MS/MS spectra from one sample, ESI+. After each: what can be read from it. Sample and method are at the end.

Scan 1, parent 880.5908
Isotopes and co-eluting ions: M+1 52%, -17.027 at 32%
mz[168.0945]=22; mz[257.7100]=24; mz[282.7849]=21; mz[286.9917]=28 [C9H5NO10+•]; mz[351.8692]=24; mz[599.4489]=30; mz[603.5348]=100 [C39H71O4+]; mz[620.5656]=44; mz[679.1552]=23
Lipid: PI 36:2 (C45H83O13P, [M+NH4]+). It comes off at 6.7 min. Collision energy 23.

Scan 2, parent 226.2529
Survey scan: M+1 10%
mz[69.0698]=1 [C5H9+]; mz[83.0855]=1 [C6H11+]; mz[97.1011]=1 [C7H13+]; mz[226.2529]=100 [C15H32N+ (precursor)]
Ion formula C15H32N+; adduct and structure open. Confidence 1.00. It comes off at 6.7 min. Collision energy 23.

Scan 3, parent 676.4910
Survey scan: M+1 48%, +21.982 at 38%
mz[184.0733]=28 [C5H15NO4P+]; mz[535.4715]=100 [C34H63O4+]; mz[536.4752]=2
Ion formula C36H71NO8P+; adduct and structure open. Confidence 0.99. It comes off at 6.8 min. Collision energy 23.

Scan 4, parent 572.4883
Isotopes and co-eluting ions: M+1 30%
mz[70.9003]=57; mz[89.0598]=100; mz[133.0858]=84; mz[229.2169]=74 [C14H29O2+]; mz[377.8827]=52
Ion formula C33H66NO6+; adduct and structure open. Confidence 0.93. It comes off at 6.8 min. Collision energy 23.

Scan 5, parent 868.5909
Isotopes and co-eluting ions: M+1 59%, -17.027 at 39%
mz[184.0736]=70 [C5H15NO4P+]; mz[245.2849]=59; mz[583.5540]=100; mz[782.4764]=96; mz[784.5822]=84; mz[822.2013]=70
Ion formula C44H87NO13P+; adduct and structure open. Another ion of the same compound would help confirm this. Confidence 0.94. It comes off at 6.9 min. Collision energy 23.

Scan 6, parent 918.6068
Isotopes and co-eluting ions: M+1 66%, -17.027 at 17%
mz[95.8668]=17; mz[268.9911]=15 [C3H10O12P+]; mz[286.9910]=100 [C9H5NO10+•]; mz[347.8019]=19; mz[357.3813]=14; mz[401.2948]=15; mz[615.5333]=20 [C40H71O4+]; mz[641.5494]=77 [C42H73O4+]; mz[833.5061]=32 [C42H76NO13P+•]; mz[869.0531]=17
The ion is best explained as C48H89NO13P+. It comes off at 6.9 min. Collision energy 23.

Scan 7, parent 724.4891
mz[164.0083]=7 [C2H8NNaO4P+]; mz[184.0732]=100; mz[185.0768]=13; mz[583.4698]=6; mz[666.4829]=4 [C36H70NNaO6P+ (loss of C2H2O2)]; mz[681.4454]=7 [C36H67NaO8P+ (loss of C2H5N)]; mz[724.4873]=13 [C38H72NNaO8P+ (precursor)]
Ion formula C38H72NNaO8P+; adduct and structure open. Confidence 0.96. It comes off at 6.9 min. Collision energy 23.

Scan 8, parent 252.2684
mz[56.0493]=1 [C3H6N+]; mz[69.0697]=1 [C5H9+]; mz[81.0698]=3 [C6H9+]; mz[83.0854]=2 [C6H11+]; mz[95.0854]=3 [C7H11+]; mz[97.1010]=1 [C7H13+]; mz[109.1010]=2 [C8H13+]; mz[111.1171]=1 [C8H15+]; mz[123.1168]=1 [C9H15+]; mz[129.1247]=1; mz[238.7637]=1; mz[252.2684]=100 [C17H34N+ (precursor)]
Ion formula C17H34N+; adduct and structure open. Confidence 1.00. It comes off at 6.9 min. Collision energy 23.

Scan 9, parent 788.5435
mz[184.0732]=100 [C5H15NO4P+]; mz[185.0770]=12; mz[603.5342]=43 [C39H71O4+]; mz[604.5393]=2
C42H79NO10P+; most likely C42H78NO10P as [M+H]+. No structure assigned. Confidence 0.99. It comes off at 7.1 min. Collision energy 23.

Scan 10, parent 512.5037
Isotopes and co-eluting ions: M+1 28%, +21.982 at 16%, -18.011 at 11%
mz[228.2321]=4 [C14H30NO+]; mz[266.2839]=4 [C18H36N+]; mz[284.2946]=13 [C18H38NO+]; mz[302.3051]=7 [C18H40NO2+]; mz[476.4821]=4 [C32H62NO+ (loss of 2 H2O)]; mz[494.4926]=100 [C32H64NO2+ (loss of H2O)]; mz[495.4962]=3; mz[512.5034]=18 [C32H66NO3+ (precursor)]
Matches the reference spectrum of Cer 32:0;O2: C32H65NO3, ion [M+H]+. It comes off at 7.1 min. Collision energy 23.

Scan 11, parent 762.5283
mz[184.0732]=100 [C5H15NO4P+]; mz[185.0769]=5; mz[186.0776]=3; mz[577.5187]=30 [C37H69O4+]; mz[621.4849]=4 [C34H70O7P+]; mz[719.4616]=3
C40H77NO10P+; most likely C40H76NO10P as [M+H]+. No structure assigned. Confidence 0.98. It comes off at 7.1 min. Collision energy 23.

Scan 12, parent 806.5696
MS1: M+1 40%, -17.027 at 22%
mz[184.0732]=100 [C5H15NO4P+]; mz[621.5691]=2; mz[623.4911]=2; mz[719.4585]=4; mz[747.4875]=3; mz[806.5687]=23 [C46H81NO8P+ (precursor)]
[M+H]+ of PC 38:6, C46H80NO8P (rule-based lipid annotation). Sum composition; the individual chains are not resolved. It comes off at 7.2 min. Collision energy 23.

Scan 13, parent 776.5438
mz[184.0732]=100 [C5H15NO4P+]; mz[185.0769]=12; mz[591.5341]=65 [C38H71O4+]; mz[592.5381]=3
C41H79NO10P+; most likely C41H78NO10P as [M+H]+. No structure assigned. Likely class: Glycerophospholipids. Confidence 1.00. It comes off at 7.2 min. Collision energy 23.

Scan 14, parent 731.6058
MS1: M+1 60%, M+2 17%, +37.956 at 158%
mz[164.0084]=3; mz[184.0732]=100 [C5H15NO4P+]; mz[590.5178]=3; mz[688.4935]=3
[M+H]+ of SM 36:1;O2, C41H83N2O6P (rule-based lipid annotation). It comes off at 7.3 min. Collision energy 23.

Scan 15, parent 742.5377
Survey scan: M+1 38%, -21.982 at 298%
mz[86.0964]=5 [C5H12N+]; mz[146.9818]=5 [C2H5NaO4P+]; mz[184.0733]=13; mz[558.5221]=3; mz[559.4695]=5 [C34H64NaO4+]; mz[559.5258]=11; mz[601.5186]=100; mz[602.5214]=5; mz[682.5141]=10 [C37H74NNaO6P+ (loss of C2H4O2)]; mz[683.4601]=7 [C36H69NaO8P+ (loss of C3H9N)]; mz[683.5195]=62
Ion formula C39H78NNaO8P+; adduct and structure open. Another ion of the same compound would help confirm this. Confidence 0.93. It comes off at 7.3 min. Collision energy 23.

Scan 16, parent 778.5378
mz[184.0732]=100 [C5H15NO4P+]; mz[185.0770]=11; mz[637.5184]=18 [C42H69O4+]
Ion formula C44H77NO8P+; adduct and structure open. Confidence 0.99. It comes off at 7.3 min. Collision energy 23.

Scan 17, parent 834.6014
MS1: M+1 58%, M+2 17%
mz[184.0733]=100 [C5H15NO4P+]; mz[355.0698]=2; mz[649.6011]=2; mz[747.4908]=18; mz[834.6005]=17 [C48H85NO8P+ (precursor)]
phosphatidylcholine; PC 40:6; C48H84NO8P; [M+H]+. It comes off at 7.4 min. Collision energy 23.

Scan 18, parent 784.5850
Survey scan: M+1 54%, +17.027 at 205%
mz[184.0732]=100 [C5H15NO4P+]; mz[784.5844]=23 [C44H83NO8P+ (precursor)]
C44H83NO8P+; most likely C44H82NO8P as [M+H]+. No structure assigned. Likely class: Glycerophospholipids. Confidence 0.91. It comes off at 7.5 min. Collision energy 23.

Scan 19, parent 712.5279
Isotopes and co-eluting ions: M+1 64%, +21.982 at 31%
mz[93.0698]=2; mz[121.1008]=2; mz[184.0727]=2; mz[191.1794]=5 [C14H23+]; mz[257.2263]=7 [C19H29+]; mz[335.2583]=5 [C21H35O3+]; mz[349.2737]=100 [C22H37O3+]; mz[364.2611]=32 [C18H39NO4P+]; mz[571.5069]=2
Ion formula C40H75NO7P+; adduct and structure open. Confidence 0.97. It comes off at 7.5 min. Collision energy 23.

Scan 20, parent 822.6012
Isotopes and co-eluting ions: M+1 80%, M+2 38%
mz[184.0732]=100 [C5H15NO4P+]; mz[822.5988]=23 [C47H85NO8P+ (precursor)]
Ion formula C47H85NO8P+; adduct and structure open. Confidence 0.99. It comes off at 7.5 min. Collision energy 23.

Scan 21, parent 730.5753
mz[146.9819]=2; mz[184.0732]=100 [C5H15NO4P+]; mz[589.5186]=27 [C38H69O4+]; mz[606.5374]=4; mz[730.5825]=15 [C41H81NO7P+ (precursor)]
Ion formula C41H81NO7P+; adduct and structure open. Likely class: Glycerophospholipids. Confidence 0.99. It comes off at 7.6 min. Collision energy 23.

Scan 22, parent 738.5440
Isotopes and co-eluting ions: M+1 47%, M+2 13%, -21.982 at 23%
mz[184.0733]=100 [C5H15NO4P+]; mz[349.2737]=8 [C22H37O3+]; mz[350.2769]=10; mz[361.2736]=4 [C23H37O3+]; mz[362.2776]=4; mz[390.2763]=3; mz[391.2805]=4
ether phosphatidylcholine; PC O-34:5; C42H76NO7P; [M+H]+. It comes off at 7.6 min. Collision energy 23.

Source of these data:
Sample origin: Homo sapiens
Acquired on: Thermo Orbitrap Exploris 240
Study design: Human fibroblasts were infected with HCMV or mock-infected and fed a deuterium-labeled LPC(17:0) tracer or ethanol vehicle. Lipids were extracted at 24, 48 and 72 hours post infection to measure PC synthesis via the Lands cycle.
Time: 72 hours post infection
Treatment: mock infection
Strain: HFF-hTERT fibroblasts
Material: cultured fibroblast cells
Sample: infection status: Uninfected
Dataset: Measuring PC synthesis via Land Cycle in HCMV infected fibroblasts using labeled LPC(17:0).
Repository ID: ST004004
